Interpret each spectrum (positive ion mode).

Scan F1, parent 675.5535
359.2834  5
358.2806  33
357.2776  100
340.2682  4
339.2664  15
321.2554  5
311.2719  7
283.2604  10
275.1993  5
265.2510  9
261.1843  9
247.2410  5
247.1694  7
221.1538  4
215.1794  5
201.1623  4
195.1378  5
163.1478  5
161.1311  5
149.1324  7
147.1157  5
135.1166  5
Composition C42H75O6+; not identified further. Retention time: 13.0 min.
Peak assignments: 357.2776 C24H37O2+; 339.2664 C24H35O+; 321.2554 C24H33+; 311.2719 C23H35+; 275.1993 C18H27O2+; 265.2510 C18H33O+; 261.1843 C17H25O2+; 247.2410 C18H31+; 247.1694 C16H23O2+; 221.1538 C14H21O2+; 215.1794 C16H23+; 195.1378 C12H19O2+; 163.1478 C12H19+; 149.1324 C11H17+; 147.1157 C11H15+; 135.1166 C10H15+

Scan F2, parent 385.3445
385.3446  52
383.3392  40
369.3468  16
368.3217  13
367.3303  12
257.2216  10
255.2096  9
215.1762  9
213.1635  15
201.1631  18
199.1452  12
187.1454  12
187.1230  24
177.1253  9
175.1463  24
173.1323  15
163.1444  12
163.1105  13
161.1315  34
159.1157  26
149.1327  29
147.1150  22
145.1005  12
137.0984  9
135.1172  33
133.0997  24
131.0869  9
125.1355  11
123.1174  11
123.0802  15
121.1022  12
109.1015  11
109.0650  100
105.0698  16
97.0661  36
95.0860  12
Composition C27H45O+; not identified further. Retention time: 13.5 min.
Peak assignments: 255.2096 C19H27+ loss of C8H18O; 213.1635 C16H21+ loss of C11H24O; 201.1631 C15H21+ loss of C12H24O; 173.1323 C13H17+; 161.1315 C12H17+; 159.1157 C12H15+; 149.1327 C11H17+; 145.1005 C11H13+; 135.1172 C10H15+; 123.1174 C9H15+; 123.0802 C8H11O+; 109.1015 C8H13+; 109.0650 C7H9O+; 105.0698 C8H9+; 95.0860 C7H11+

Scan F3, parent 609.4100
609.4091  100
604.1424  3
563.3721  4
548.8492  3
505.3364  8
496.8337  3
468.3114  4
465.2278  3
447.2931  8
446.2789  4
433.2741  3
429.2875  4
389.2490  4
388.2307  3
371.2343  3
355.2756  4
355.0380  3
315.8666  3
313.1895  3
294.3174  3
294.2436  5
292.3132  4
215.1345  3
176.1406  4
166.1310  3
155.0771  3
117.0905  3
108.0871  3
Not annotated. Retention time: 13.4 min.

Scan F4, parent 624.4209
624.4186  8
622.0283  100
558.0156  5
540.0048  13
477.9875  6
No confident match or formula. Retention time: 13.3 min.

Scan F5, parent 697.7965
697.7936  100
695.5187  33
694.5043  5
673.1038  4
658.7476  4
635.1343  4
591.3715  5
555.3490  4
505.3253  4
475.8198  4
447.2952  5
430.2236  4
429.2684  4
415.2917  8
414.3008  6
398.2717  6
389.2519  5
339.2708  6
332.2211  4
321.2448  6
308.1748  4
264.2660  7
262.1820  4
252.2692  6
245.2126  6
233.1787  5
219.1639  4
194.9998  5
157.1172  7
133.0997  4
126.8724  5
Not annotated. Retention time: 13.0 min.

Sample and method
Sample origin: Homo sapiens
MS platform: maXis
Method: aqueous extract, maXis
Material: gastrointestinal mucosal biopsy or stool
Dataset: Human dataset
